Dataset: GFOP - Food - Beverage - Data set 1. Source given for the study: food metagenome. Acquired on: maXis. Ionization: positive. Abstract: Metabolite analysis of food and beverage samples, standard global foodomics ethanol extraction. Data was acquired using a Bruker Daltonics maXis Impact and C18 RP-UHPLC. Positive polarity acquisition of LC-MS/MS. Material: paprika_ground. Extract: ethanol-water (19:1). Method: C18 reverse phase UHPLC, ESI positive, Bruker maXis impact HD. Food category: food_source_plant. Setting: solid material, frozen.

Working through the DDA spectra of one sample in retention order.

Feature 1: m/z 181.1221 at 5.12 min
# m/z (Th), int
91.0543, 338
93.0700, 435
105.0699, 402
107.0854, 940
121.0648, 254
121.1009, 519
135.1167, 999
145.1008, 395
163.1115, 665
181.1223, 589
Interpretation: Tentative: Dihydroactinidiolide (C11H16O2, [M+H]+), CC1(C)CCCC2(C)OC(=O)C=C12, or a close isomer. Belongs to Benzofurans.

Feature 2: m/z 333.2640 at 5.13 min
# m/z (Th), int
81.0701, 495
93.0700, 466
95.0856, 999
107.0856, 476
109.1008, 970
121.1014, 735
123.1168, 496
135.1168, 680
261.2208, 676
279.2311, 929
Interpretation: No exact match. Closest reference: 8-hydroxy-8-(3-octyloxiran-2-yl)octanoic acid, CCCCCCCCC1OC1C(O)CCCCCCC(=O)O ([M+H]+ 315.2530), shifted by +18.0106 (+H2O). Ion formula C18H37O5+. Reads as water added: a hydrated form, or a less dehydrated ion of the same compound. The scaffold is a hypothesis.

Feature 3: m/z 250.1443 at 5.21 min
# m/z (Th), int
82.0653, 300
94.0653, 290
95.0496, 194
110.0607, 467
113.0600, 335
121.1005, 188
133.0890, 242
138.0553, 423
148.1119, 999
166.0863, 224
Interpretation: Composition C14H20NO3+; not identified further.

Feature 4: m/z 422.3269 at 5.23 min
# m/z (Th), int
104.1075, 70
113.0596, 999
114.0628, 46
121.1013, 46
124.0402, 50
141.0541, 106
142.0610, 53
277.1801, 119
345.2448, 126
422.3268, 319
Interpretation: Composition C25H44NO4+; not identified further. Likely class: Prenol lipids.

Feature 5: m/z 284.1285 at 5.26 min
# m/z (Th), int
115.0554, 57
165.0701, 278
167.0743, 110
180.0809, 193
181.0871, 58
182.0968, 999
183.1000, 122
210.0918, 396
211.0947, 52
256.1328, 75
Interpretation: Ion C17H18NO3+, likely [M+H]+ of C17H17NO3; structure open.

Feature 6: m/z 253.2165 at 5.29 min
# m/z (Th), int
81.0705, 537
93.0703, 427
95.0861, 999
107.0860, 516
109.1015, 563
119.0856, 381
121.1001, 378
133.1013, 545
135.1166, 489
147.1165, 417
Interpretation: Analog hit: FA 20:2 | [M+H]+ | delta -56.0626 | -C4H8. So [M+H]+ of C16H28O2. Likely change: C4H8 fewer (shorter chain). The formula is firmer than the structure.

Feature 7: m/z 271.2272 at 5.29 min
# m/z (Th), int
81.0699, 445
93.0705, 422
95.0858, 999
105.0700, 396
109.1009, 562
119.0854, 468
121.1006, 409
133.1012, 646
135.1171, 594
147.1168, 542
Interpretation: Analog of 11-deoxy Prostaglandin F1-beta (CCCCCC(O)C=CC1CCC(O)C1CCCCCCC(=O)O); mass difference -70.0419, -C4H6O. Formula C16H30O3, [M+H]+. The link is tentative.

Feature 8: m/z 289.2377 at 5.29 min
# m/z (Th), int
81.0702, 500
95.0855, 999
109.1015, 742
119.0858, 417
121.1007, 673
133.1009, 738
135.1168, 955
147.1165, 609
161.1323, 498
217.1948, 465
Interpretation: Composition C16H33O4+; not identified further.

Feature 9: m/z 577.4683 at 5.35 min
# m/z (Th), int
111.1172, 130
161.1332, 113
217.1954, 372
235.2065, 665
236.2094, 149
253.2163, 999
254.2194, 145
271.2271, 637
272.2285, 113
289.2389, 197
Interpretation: Composition C32H65O8+; not identified further.

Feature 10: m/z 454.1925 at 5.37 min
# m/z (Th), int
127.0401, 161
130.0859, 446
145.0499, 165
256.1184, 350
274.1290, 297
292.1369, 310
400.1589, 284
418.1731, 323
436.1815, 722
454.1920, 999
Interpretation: Composition C18H32NO12+; not identified further.

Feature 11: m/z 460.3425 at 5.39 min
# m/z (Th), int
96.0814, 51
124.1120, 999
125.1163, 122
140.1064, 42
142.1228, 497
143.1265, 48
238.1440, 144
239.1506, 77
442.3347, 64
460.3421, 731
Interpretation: Composition C28H46NO4+; not identified further.

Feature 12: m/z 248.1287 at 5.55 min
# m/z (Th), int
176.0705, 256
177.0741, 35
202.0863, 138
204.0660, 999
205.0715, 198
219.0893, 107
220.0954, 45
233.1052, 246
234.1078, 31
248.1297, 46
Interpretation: Ion C14H18NO3+, likely [M+H]+ of C14H17NO3; structure open.

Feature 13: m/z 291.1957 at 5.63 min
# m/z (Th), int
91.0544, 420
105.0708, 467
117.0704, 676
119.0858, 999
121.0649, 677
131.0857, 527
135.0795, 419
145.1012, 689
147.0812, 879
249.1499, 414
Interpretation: Composition C18H27O3+; not identified further.

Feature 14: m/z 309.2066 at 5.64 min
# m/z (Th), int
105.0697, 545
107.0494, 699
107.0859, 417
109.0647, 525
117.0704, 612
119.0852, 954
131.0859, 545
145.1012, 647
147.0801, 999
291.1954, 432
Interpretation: Composition C18H29O4+; not identified further.

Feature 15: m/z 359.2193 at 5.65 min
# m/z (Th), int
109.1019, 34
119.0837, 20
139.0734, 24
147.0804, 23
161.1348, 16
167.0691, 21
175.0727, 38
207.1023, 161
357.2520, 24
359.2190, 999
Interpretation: Composition C20H32NaO4+; not identified further.

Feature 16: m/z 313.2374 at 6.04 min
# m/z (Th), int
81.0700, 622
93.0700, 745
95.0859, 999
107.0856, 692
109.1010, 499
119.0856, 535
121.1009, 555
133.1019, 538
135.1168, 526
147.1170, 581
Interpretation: Composition C18H33O4+; not identified further.

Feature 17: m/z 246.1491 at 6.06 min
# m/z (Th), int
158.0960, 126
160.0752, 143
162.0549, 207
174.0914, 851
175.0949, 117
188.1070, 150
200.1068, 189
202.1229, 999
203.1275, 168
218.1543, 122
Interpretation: Composition C15H20NO2+; not identified further.

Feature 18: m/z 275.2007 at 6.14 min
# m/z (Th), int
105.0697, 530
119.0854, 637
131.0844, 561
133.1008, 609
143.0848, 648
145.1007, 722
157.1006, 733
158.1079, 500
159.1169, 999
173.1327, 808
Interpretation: Composition C18H27O2+; not identified further.
Ranked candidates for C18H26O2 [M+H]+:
- CC(=O)C=CC=C(C)C=CC12OC1(C)CCCC2(C)C (0.07)
- CC(=O)C=CC=C(C)C=CC1=C(C)C(O)CCC1(C)C (0.04)
- other (0.89)

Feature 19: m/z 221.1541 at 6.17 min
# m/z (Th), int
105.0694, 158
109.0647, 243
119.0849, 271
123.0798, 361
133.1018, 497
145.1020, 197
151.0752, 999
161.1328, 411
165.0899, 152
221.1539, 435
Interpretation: Composition C14H21O2+; not identified further.

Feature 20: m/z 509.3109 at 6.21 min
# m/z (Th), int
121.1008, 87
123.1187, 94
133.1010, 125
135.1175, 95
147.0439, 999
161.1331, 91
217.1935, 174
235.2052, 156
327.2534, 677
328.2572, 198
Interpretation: Ion C28H45O8+, likely [M+H]+ of C28H44O8; structure open.

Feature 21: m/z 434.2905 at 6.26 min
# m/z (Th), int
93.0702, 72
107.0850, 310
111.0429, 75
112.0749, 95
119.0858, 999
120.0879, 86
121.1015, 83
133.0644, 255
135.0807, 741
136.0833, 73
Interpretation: Precursor ion composition C25H40NO5+; no structure assigned.

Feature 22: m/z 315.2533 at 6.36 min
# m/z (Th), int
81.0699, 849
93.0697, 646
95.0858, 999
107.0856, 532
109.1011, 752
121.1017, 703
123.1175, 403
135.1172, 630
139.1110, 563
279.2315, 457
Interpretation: Ion C18H35O4+, likely [M+H]+ of C18H34O4; structure open.
Ranked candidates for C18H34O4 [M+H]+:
- 18-hydroxy-(9,10)-epoxy-octadecanoate, O=C(O)CCCCCCCC1OC1CCCCCCCCO (0.11)
- other (0.89)

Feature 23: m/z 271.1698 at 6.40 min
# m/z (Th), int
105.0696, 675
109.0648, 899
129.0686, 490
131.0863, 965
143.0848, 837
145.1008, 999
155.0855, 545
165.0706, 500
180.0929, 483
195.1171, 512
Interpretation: Composition C18H23O2+; not identified further.
Ranked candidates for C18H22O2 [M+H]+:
- CC12CC=C3C4CCC(=O)C=C4CCC3C1CCC2=O (0.35)
- other (0.65)

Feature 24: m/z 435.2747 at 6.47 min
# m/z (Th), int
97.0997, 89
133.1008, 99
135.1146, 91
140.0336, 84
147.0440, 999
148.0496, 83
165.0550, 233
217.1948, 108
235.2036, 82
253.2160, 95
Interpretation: Ion C25H39O6+, likely [M+H]+ of C25H38O6; structure open.

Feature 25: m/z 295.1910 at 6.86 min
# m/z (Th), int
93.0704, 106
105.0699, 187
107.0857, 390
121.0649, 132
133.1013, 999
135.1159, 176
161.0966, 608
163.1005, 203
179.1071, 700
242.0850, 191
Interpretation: Ion C17H27O4+, likely [M+H]+ of C17H26O4; structure open.

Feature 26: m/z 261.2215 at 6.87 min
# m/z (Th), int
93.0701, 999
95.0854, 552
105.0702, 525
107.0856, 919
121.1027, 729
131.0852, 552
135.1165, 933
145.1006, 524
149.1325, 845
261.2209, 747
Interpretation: Composition C18H29O+; not identified further. Likely class: Fatty Acyls. Possibly formed in the source.

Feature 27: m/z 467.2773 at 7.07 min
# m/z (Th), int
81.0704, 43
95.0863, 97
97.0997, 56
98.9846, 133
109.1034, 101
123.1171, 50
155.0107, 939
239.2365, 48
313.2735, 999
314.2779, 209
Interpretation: Composition C22H44O8P+; not identified further.

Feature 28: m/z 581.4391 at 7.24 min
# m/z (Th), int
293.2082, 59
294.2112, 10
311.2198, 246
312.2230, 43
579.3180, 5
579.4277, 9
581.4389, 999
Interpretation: Ion C32H62NaO7+, likely [M+Na]+ of C32H62O7; structure open.

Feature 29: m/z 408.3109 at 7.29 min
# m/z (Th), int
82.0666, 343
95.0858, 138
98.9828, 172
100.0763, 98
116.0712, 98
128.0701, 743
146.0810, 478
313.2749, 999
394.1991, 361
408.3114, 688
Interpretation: Composition C24H42NO4+; not identified further.

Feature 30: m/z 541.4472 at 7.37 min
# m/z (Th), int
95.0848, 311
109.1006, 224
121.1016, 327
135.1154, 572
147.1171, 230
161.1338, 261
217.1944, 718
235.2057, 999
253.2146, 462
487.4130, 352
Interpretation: Composition C32H61O6+; not identified further.
